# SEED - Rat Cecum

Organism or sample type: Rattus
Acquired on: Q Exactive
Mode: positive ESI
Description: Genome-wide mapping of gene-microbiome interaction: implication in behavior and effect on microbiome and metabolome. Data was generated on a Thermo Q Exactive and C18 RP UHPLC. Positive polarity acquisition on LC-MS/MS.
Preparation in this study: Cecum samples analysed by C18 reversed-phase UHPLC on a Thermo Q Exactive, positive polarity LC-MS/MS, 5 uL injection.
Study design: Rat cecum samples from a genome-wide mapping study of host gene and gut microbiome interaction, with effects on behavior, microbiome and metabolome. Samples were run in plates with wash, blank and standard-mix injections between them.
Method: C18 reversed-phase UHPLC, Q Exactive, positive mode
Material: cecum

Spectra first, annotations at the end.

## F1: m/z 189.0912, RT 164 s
67.0546 [3]
91.0542 [17] <C7H7+ (C5H6O2 lost)>
105.0699 [11] <C8H9+ (C4H4O2 lost)>
117.0700 [11] <C9H9+ (C3H4O2 lost)>
119.0856 [7] <C9H11+ (C3H2O2 lost)>
128.0623 [8]
133.0650 [8] <C9H9O+ (C3H4O lost)>
133.1009 [17] <C10H13+ (C2O2 lost)>
143.0856 [37] <C11H11+ (CH2O2 lost)>
145.1016 [4] <C11H13+ (CO2 lost)>
147.0806 [9] <C10H11O+ (C2H2O lost)>
161.0961 [100] <C11H13O+ (CO lost)>
162.0552 [28]
162.1002 [4]
171.0806 [11] <C12H11O+ (H2O lost)>
189.0908 [74] <C12H13O2+ (precursor)>
## F2: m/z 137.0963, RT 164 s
55.0183 [1] <C3H3O+ (C6H10 lost)>
55.0546 [1]
67.0546 [8] <C5H7+ (C4H6O lost)>
69.0337 [1] <C4H5O+ (C5H8 lost)>
79.0545 [1] <C6H7+ (C3H6O lost)>
81.0702 [4] <C6H9+ (C3H4O lost)>
91.0543 [20] <C7H7+ (C2H6O lost)>
92.0576 [1]
93.0699 [7] <C7H9+ (C2H4O lost)>
95.0491 [3] <C6H7O+ (C3H6 lost)>
95.0854 [5] <C7H11+ (C2H2O lost)>
96.0444 [2]
109.0648 [2] <C7H9O+ (C2H4 lost)>
109.1011 [4] <C8H13+ (CO lost)>
114.9709 [2]
119.0856 [17] <C9H11+ (H2O lost)>
120.0890 [1]
137.0961 [100] <C9H13O+ (precursor)>
## F3: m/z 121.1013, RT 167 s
55.0547 [5] <C4H7+ (C5H6 lost)>
67.0546 [31] <C5H7+ (C4H6 lost)>
79.0544 [69] <C6H7+ (C3H6 lost)>
84.9598 [3]
91.0542 [7] <C7H7+ (C2H6 lost)>
93.0699 [82] <C7H9+ (C2H4 lost)>
94.0732 [3]
97.0076 [4]
103.0543 [3]
105.0699 [5] <C8H9+ (CH4 lost)>
121.1012 [100] <C9H13+ (precursor)>
## F4: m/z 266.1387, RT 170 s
87.0443 [5] <C4H7O2+>
100.0756 [100] <C5H10NO+>
107.0491 [34] <C7H7O+>
118.0861 [47] <C5H12NO2+>
165.1028 [4]
178.1236 [4] <C11H16NO+ (C3H4O3 lost)>
222.1134 [6] <C12H16NO3+ (C2H4O lost)>
224.1268 [3]
266.1375 [7] <C14H20NO4+ (precursor)>
## F5: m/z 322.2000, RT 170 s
55.0549 [5] <C4H7+>
83.0496 [3] <C5H7O+>
86.0965 [8] <C5H12N+>
96.0446 [7] <C5H6NO+>
101.0597 [13] <C5H9O2+>
204.1381 [26] <C13H18NO+>
222.1481 [23] <C13H20NO2+>
223.1441 [10]
251.9331 [3]
322.2011 [100] <C18H28NO4+ (precursor)>
## F6: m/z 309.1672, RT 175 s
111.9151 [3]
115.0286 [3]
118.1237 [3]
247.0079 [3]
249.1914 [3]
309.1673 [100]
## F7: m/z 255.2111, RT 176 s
118.0289 [3]
121.1012 [6] <C9H13+>
126.1195 [4]
131.0858 [5] <C10H11+>
135.1161 [5] <C10H15+>
145.1014 [4] <C11H13+>
147.1166 [9] <C11H15+>
159.1172 [17] <C12H15+ (C7H12 lost)>
173.1323 [16] <C13H17+ (C6H10 lost)>
255.2106 [100] <C19H27+ (precursor)>
## F8: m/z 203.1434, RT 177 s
119.0856 [56] <C9H11+ (C5H8O lost)>
120.0890 [3]
133.0647 [5] <C9H9O+ (C5H10 lost)>
157.1013 [4] <C12H13+ (C2H6O lost)>
159.1169 [100] <C12H15+ (C2H4O lost)>
160.1204 [8]
185.1324 [8] <C14H17+ (H2O lost)>
203.1432 [36] <C14H19O+ (precursor)>
## F9: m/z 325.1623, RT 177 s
263.1616 [100] <C14H24NaO3+ (CH2O3 lost)>
264.1656 [11]
307.1510 [25] <C15H24NaO5+ (H2O lost)>
308.1539 [4]
325.1616 [23] <C15H26NaO6+ (precursor)>
## F10: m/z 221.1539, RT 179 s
67.0274 [5]
71.0492 [9] <C4H7O+>
81.0700 [8] <C6H9+>
85.0646 [5] <C5H9O+>
95.0854 [11] <C7H11+>
105.0701 [23] <C8H9+>
107.0857 [11] <C8H11+>
119.0853 [30] <C9H11+>
121.1012 [23] <C9H13+>
133.1009 [24] <C10H13+ (C4H8O2 lost)>
157.1002 [7]
159.1162 [8] <C12H15+ (C2H6O2 lost)>
161.1327 [100] <C12H17+ (C2H4O2 lost)>
162.1362 [7]
175.1482 [34] <C13H19+ (CH2O2 lost)>
185.1346 [9]
203.1430 [9] <C14H19O+ (H2O lost)>
221.1535 [46] <C14H21O2+ (precursor)>
## F11: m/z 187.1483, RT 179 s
57.0703 [5] <C4H9+>
62.0615 [3]
69.0699 [4] <C5H9+>
70.0657 [5]
83.0857 [5] <C6H11+>
88.0216 [26]
105.0701 [6] <C8H9+ (C6H10 lost)>
131.0855 [47] <C10H11+ (C4H8 lost)>
143.0260 [4]
145.1012 [80] <C11H13+ (C3H6 lost)>
146.0598 [5]
152.0311 [8]
159.1152 [3]
187.1482 [100] <C14H19+ (precursor)>
## F12: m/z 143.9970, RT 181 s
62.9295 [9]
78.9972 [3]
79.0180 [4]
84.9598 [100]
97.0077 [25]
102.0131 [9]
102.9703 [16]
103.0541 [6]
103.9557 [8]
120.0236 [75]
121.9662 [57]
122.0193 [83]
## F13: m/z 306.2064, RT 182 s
55.0547 [4] <C4H7+>
101.0590 [5] <C5H9O2+>
177.8705 [5]
180.1010 [6] <C10H14NO2+>
206.1536 [26] <C13H20NO+>
218.9174 [5]
306.2055 [100] <C18H28NO3+ (precursor)>
## F14: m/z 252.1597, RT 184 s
67.0547 [3] <C5H7+>
84.0812 [3] <C5H10N+>
149.0840 [4]
206.1538 [61] <C13H20NO+ (CH2O2 lost)>
234.1493 [37] <C14H20NO2+ (H2O lost)>
249.1687 [3]
252.1594 [100] <C14H22NO3+ (precursor)>
## F15: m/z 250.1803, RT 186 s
55.0547 [9] <C4H7+>
63.9133 [3]
67.9318 [3]
69.9647 [3]
101.0597 [17] <C5H9O2+>
107.0491 [6] <C7H7O+>
150.1278 [59] <C10H16N+>
172.9437 [4]
189.8992 [4]
250.1798 [100] <C15H24NO2+ (precursor)>
## F16: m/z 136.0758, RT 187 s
67.0547 [2] <C5H7+ (C3H3NO lost)>
77.9437 [2]
79.0545 [2] <C6H7+ (C2H3NO lost)>
81.0702 [3] <C6H9+ (C2HNO lost)>
91.0543 [17] <C7H7+ (CH3NO lost)>
93.0576 [2]
93.0701 [9] <C7H9+ (HNCO lost)>
94.0649 [3] <C6H8N+ (C2H2O lost)>
95.0491 [3] <C6H7O+ (C2H3N lost)>
107.0857 [4]
108.0808 [4] <C7H10N+ (CO lost)>
109.0760 [3]
119.0497 [3] <C8H7O+ (NH3 lost)>
126.0552 [5]
136.0758 [100] <C8H10NO+ (precursor)>
## F17: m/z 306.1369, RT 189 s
87.0264 [13] <C4H7S+>
95.0856 [36] <C7H11+>
100.0214 [6] <C4H6NS+>
132.0026 [7]
146.0268 [47] <C5H8NO2S+>
152.9449 [6]
158.0268 [7] <C6H8NO2S+>
166.0863 [14] <C9H12NO2+>
172.0430 [31] <C7H10NO2S+>
180.1018 [25] <C10H14NO2+>
181.1056 [7]
201.0941 [100] <C10H17O2S+>
228.1060 [55] <C11H18NO2S+ (C2H6O3 lost)>
242.1213 [28] <C12H20NO2S+ (CH2O2 + H2O lost)>
244.1395 [5]
260.1322 [8] <C12H22NO3S+ (CH2O2 lost)>
288.1261 [74] <C13H22NO4S+ (H2O lost)>
306.1370 [83] <C13H24NO5S+ (precursor)>
## F18: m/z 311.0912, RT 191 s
107.0492 [9] <C7H7O+>
210.0674 [5]
211.0756 [9] <C14H11O2+>
219.0811 [4]
237.0909 [9] <C16H13O2+ (C2H2O3 lost)>
247.0751 [100] <C17H11O2+ (CH2O2 + H2O lost)>
248.0784 [5]
265.0857 [15] <C17H13O3+ (CH2O2 lost)>
311.0911 [76] <C18H15O5+ (precursor)>
## F19: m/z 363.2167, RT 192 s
93.0701 [7] <C7H9+>
105.0696 [6] <C8H9+>
107.0857 [8] <C8H11+>
131.0855 [6] <C10H11+>
147.1169 [7] <C11H15+>
149.1329 [6] <C11H17+>
161.0960 [5] <C11H13O+>
251.1796 [6] <C19H23+>
252.1869 [16] <C19H24+•>
270.1985 [6] <C19H26O+•>
281.1893 [9] <C20H25O+ (CH6O4 lost)>
288.2082 [25] <C19H28O2+•>
317.2118 [5] <C20H29O3+ (CH2O2 lost)>
327.1942 [6]
327.2787 [6]
345.2074 [9] <C21H29O4+ (H2O lost)>
360.2400 [5]
363.2181 [100] <C21H31O5+ (precursor)>
## F20: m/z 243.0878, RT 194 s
172.0868 [18] <C10H10N3+ (C2HNO2 lost)>
174.1029 [1]
190.0978 [1]
198.0656 [3] <C11H8N3O+ (CH3NO lost)>
200.0818 [4] <C11H10N3O+ (HNCO lost)>
216.0769 [16] <C11H10N3O2+ (HCN lost)>
243.0875 [100] <C12H11N4O2+ (precursor)>

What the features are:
F1 (189.0912): Ion formula C12H13O2+; adduct and structure open. (p = 1.00)
F2 (137.0963): Ion formula C9H13O+; adduct and structure open.
F3 (121.1013): Ion formula C9H13+; adduct and structure open. (p = 1.00)
F4 (266.1387): Ion formula C14H20NO4+; adduct and structure open. (p = 1.00)
F5 (322.2000): Ion formula C18H28NO4+; adduct and structure open.
F6 (309.1672): No annotation.
F7 (255.2111): Ion formula C19H27+; adduct and structure open. (p = 1.00).
Structure candidates for C19H30O2 [M+H-2H2O]+, most likely first: 0.07 CC12CCC3C(CCC4CC(O)CCC43C)C1=CCC2O; 0.05 CC12C=CCC1C1C(O)CC3CC(O)CCC3(C)C1CC2; 0.88 other
F8 (203.1434): Ion formula C14H19O+; adduct and structure open.
F9 (325.1623): Ion C15H26NaO6+, likely [M+Na]+ of C15H26O6; structure open.
F10 (221.1539): Ion formula C14H21O2+; adduct and structure open.
F11 (187.1483): Ion formula C14H19+; adduct and structure open.
F12 (143.9970): Not annotated.
F13 (306.2064): Ion formula C18H28NO3+; adduct and structure open.
F14 (252.1597): Ion C14H22NO3+, likely [M+H]+ of C14H21NO3; structure open. (p = 0.93).
Structure candidates for C14H21NO3 [M+H]+, most likely first: 0.10 CC(C)CC(NCCc1ccc(O)cc1)C(=O)O; 0.06 8-(5-hydroxy-6-methyl-2-pyridinyl)octanoic acid, Cc1nc(CCCCCCCC(=O)O)ccc1O; 0.05 2-[(2-hydroxy-2-phenylethyl)amino]-4-methylpentanoic acid, CC(C)CC(NCC(O)c1ccccc1)C(=O)O; 0.79 other
F15 (250.1803): Ion formula C15H24NO2+; adduct and structure open. (p = 1.00)
F16 (136.0758): Ion formula C8H10NO+; adduct and structure open. (p = 1.00)
F17 (306.1369): Ion C13H24NO5S+, likely [M+H]+ of C13H23NO5S; structure open. (p = 0.99)
F18 (311.0912): Ion formula C18H15O5+; adduct and structure open.
F19 (363.2167): Ion C21H31O5+, likely [M+H]+ of C21H30O5; structure open.
Structure candidates for C21H30O5 [M+H]+, most likely first: 0.37 17,21-dihydroxy-5beta-pregnane-3,11,20-trione, CC12CCC(=O)CC1CCC1C2C(=O)CC2(C)C1CCC2(O)C(=O)CO; 0.06 CC12CCC3C(CCC4=CC(=O)CC(O)C43C)C1CCC2C(=O)C(O)O; 0.57 other
F20 (243.0878): [M+H]+ of lumichrome (C12H10N4O2); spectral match. Cc1cc2nc3[nH]c(=O)[nH]c(=O)c3nc2cc1C
